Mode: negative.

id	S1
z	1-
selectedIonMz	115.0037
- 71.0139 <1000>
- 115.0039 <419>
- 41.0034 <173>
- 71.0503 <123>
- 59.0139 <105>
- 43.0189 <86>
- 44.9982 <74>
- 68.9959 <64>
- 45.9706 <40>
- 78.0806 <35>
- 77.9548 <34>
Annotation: Ion formula C4H3O4-; adduct and structure open. RT 5.3 min. CE 77.
Peaks:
m/z 41.0034 C2HO-
m/z 43.0189 C2H3O-
m/z 44.9982 CHO2-
m/z 59.0139 C2H3O2-
m/z 71.0139 C3H3O2-
m/z 115.0039 C4H3O4- (precursor)

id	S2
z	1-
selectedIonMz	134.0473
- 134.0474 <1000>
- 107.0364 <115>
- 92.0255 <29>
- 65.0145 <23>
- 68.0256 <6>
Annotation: C5H5N5, seen as [M-H]-; assigned to Adenine, Nc1nc[nH]c2ncnc1-2. RT 5.3 min. CE 77.
Chance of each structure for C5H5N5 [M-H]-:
Adenine, Nc1nc[nH]c2ncnc1-2 0.95
not listed 0.05
Peaks:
m/z 65.0145 C3HN2-
m/z 92.0255 C4H2N3-
m/z 107.0364 C4H3N4-
m/z 134.0474 C5H4N5- (precursor)

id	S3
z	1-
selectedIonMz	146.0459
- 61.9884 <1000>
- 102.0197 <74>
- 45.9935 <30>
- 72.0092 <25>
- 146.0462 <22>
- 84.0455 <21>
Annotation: Ion formula C5H8NO4-; adduct and structure open. RT 5.4 min. CE 77.
Peaks:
m/z 102.0197 C3H4NO3-
m/z 146.0462 C5H8NO4- (precursor)

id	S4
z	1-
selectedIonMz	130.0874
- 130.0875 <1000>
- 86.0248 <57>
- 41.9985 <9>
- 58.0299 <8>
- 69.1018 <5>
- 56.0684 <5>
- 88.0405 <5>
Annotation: Ion formula C6H12NO2-; adduct and structure open. Likely class: Carboxylic acids and derivatives. Possibly formed in the source. RT 5.3 min. CE 77.
Peaks:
m/z 41.9985 CNO-
m/z 58.0299 C2H4NO-
m/z 86.0248 C3H4NO2-
m/z 88.0405 C3H6NO2-
m/z 130.0875 C6H12NO2- (precursor)

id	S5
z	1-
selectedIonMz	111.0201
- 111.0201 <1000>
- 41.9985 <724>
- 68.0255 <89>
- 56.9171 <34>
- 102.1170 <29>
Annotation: Ion formula C4H3N2O2-; adduct and structure open. RT 5.5 min. CE 77.
Chance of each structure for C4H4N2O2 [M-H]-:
Uracil, O=c1cc[nH]c(=O)[nH]1 0.11
not listed 0.89
Peaks:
m/z 41.9985 CNO-
m/z 111.0201 C4H3N2O2- (precursor)

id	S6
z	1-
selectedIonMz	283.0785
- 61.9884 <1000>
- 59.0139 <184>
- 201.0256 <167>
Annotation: The ion is best explained as C8H15N2O9-. RT 5.3 min. CE 77.
Peaks:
m/z 59.0139 C2H3O2-
m/z 201.0256 C4H9O9-

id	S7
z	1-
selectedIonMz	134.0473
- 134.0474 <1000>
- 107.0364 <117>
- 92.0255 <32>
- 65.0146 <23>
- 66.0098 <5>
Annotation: Ion formula C5H4N5-; adduct and structure open. RT 5.5 min. CE 77.
Peaks:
m/z 65.0146 C3HN2-
m/z 92.0255 C4H2N3-
m/z 107.0364 C4H3N4-
m/z 134.0474 C5H4N5- (precursor)

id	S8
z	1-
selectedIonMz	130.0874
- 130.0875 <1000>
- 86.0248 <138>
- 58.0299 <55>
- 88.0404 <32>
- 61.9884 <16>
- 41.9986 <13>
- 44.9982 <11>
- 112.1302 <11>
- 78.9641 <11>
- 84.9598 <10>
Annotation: Ion formula C6H12NO2-; adduct and structure open. Possibly formed in the source. RT 5.4 min. CE 77.
Peaks:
m/z 41.9986 CNO-
m/z 44.9982 CHO2-
m/z 58.0299 C2H4NO-
m/z 86.0248 C3H4NO2-
m/z 88.0404 C3H6NO2-
m/z 130.0875 C6H12NO2- (precursor)

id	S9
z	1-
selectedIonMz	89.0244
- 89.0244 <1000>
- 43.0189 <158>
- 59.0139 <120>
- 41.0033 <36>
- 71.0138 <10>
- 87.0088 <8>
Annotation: Ion formula C3H5O3-; adduct and structure open. RT 5.4 min. CE 77.
Peaks:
m/z 41.0033 C2HO-
m/z 43.0189 C2H3O-
m/z 59.0139 C2H3O2-
m/z 71.0138 C3H3O2-
m/z 89.0244 C3H5O3- (precursor)

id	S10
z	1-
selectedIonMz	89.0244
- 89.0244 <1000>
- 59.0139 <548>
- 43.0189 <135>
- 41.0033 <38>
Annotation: Ion formula C3H5O3-; adduct and structure open. Possibly formed in the source. RT 5.3 min. CE 77.
Peaks:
m/z 41.0033 C2HO-
m/z 43.0189 C2H3O-
m/z 59.0139 C2H3O2-
m/z 89.0244 C3H5O3- (precursor)

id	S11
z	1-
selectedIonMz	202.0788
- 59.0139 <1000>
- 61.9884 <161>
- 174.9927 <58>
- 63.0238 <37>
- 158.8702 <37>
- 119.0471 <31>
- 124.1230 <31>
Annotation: No annotation. RT 5.4 min. CE 77.

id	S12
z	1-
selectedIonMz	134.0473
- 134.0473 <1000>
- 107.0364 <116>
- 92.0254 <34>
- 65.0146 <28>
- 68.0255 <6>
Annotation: C5H5N5, seen as [M-H]-; assigned to Adenine, Nc1nc[nH]c2ncnc1-2. RT 5.4 min. CE 77.
Chance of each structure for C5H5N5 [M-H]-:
Adenine, Nc1nc[nH]c2ncnc1-2 0.95
not listed 0.05
Peaks:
m/z 65.0146 C3HN2-
m/z 92.0254 C4H2N3-
m/z 107.0364 C4H3N4-
m/z 134.0473 C5H4N5- (precursor)

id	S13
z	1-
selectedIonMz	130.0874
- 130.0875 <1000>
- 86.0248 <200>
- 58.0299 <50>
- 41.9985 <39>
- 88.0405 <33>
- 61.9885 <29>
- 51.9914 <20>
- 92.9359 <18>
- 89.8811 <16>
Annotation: Ion formula C6H12NO2-; adduct and structure open. Likely class: Carboxylic acids and derivatives. RT 5.5 min. CE 77.
Peaks:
m/z 41.9985 CNO-
m/z 58.0299 C2H4NO-
m/z 86.0248 C3H4NO2-
m/z 88.0405 C3H6NO2-
m/z 130.0875 C6H12NO2- (precursor)

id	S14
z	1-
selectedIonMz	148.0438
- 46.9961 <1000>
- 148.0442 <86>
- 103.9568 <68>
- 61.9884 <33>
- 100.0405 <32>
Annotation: C5H11NO2S, seen as [M-H]-; assigned to Methionine, CSCCC(N)C(=O)O. RT 5.5 min. CE 77.
Chance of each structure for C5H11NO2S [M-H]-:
Methionine, CSCCC(N)C(=O)O 0.90
not listed 0.10
Peaks:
m/z 46.9961 CH3S-
m/z 148.0442 C5H10NO2S- (precursor)

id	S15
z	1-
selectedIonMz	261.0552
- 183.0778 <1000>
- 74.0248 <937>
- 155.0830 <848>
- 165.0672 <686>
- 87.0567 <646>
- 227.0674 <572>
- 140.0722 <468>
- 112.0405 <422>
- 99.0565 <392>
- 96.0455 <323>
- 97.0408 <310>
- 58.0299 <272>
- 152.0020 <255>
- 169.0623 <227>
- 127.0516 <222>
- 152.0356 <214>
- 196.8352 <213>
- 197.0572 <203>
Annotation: Ion C9H13N2O5S-, likely [M-H]- of C9H14N2O5S; structure open. Likely class: Carboxylic acids and derivatives. RT 5.4 min. CE 77.
Chance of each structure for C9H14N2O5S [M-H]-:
O=CCCC(=O)NC(CS)C(=O)NCC(=O)O (in silico) 0.18
not listed 0.82
Peaks:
m/z 58.0299 C2H4NO-
m/z 74.0248 C2H4NO2-
m/z 87.0567 C3H7N2O-
m/z 96.0455 C5H6NO-
m/z 97.0408 C4H5N2O-
m/z 99.0565 C4H7N2O-
m/z 112.0405 C5H6NO2-
m/z 127.0516 C5H7N2O2-
m/z 140.0722 C7H10NO2-
m/z 152.0020 C3H6NO4S-
m/z 152.0356 C7H6NO3-
m/z 155.0830 C7H11N2O2-
m/z 165.0672 C8H9N2O2-
m/z 169.0623 C7H9N2O3-
m/z 183.0778 C8H11N2O3-
m/z 197.0572 C8H9N2O4-
m/z 227.0674 C9H11N2O5-

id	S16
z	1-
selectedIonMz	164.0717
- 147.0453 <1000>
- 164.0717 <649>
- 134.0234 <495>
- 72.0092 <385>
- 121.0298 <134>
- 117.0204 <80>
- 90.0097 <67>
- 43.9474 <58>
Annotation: Ion formula C9H10NO2-; adduct and structure open. Possibly formed in the source. RT 5.5 min. CE 77.
Peaks:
m/z 72.0092 C2H2NO2-
m/z 121.0298 C7H5O2-
m/z 147.0453 C9H7O2-
m/z 164.0717 C9H10NO2- (precursor)

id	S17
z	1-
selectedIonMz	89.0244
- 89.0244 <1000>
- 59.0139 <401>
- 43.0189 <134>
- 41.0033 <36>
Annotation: Ion formula C3H5O3-; adduct and structure open. RT 5.4 min. CE 77.
Peaks:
m/z 41.0033 C2HO-
m/z 43.0189 C2H3O-
m/z 59.0139 C2H3O2-
m/z 89.0244 C3H5O3- (precursor)

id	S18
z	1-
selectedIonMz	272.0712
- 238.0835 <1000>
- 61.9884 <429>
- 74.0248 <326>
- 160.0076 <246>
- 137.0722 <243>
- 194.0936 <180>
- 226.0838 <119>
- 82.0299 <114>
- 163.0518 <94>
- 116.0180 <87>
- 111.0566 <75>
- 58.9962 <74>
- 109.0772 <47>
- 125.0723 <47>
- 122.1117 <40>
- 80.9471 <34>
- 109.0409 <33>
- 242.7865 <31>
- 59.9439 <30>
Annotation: Ion formula C10H14N3O4S-; adduct and structure open. RT 5.4 min. CE 77.
Peaks:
m/z 58.9962 C2H3S-
m/z 74.0248 C2H4NO2-
m/z 82.0299 C4H4NO-
m/z 109.0772 C6H9N2-
m/z 111.0566 C5H7N2O-
m/z 116.0180 C4H6NOS-
m/z 125.0723 C6H9N2O-
m/z 137.0722 C7H9N2O-
m/z 160.0076 C5H6NO3S-
m/z 163.0518 C8H7N2O2-
m/z 194.0936 C9H12N3O2-
m/z 226.0838 C9H12N3O4-
m/z 238.0835 C10H12N3O4-

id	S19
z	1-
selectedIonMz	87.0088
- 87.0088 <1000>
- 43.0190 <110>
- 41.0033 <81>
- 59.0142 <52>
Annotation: Ion formula C3H3O3-; adduct and structure open. RT 5.3 min. CE 77.
Peaks:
m/z 41.0033 C2HO-
m/z 43.0190 C2H3O-
m/z 59.0142 C2H3O2-
m/z 87.0088 C3H3O3- (precursor)

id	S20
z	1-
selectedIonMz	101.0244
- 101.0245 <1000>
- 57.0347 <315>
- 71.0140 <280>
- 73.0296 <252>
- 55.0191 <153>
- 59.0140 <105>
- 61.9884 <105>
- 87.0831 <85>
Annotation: Ion formula C4H5O3-; adduct and structure open. RT 5.4 min. CE 77.
Peaks:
m/z 55.0191 C3H3O-
m/z 57.0347 C3H5O-
m/z 59.0140 C2H3O2-
m/z 71.0140 C3H3O2-
m/z 73.0296 C3H5O2-
m/z 101.0245 C4H5O3- (precursor)

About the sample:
Source: Mus musculus
Acquired on: Thermo orbitrap exploris 240
Treatment: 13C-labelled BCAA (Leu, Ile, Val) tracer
Genotype: MBC knockout
Time: 6 h
Material: differentiated brown adipocytes
This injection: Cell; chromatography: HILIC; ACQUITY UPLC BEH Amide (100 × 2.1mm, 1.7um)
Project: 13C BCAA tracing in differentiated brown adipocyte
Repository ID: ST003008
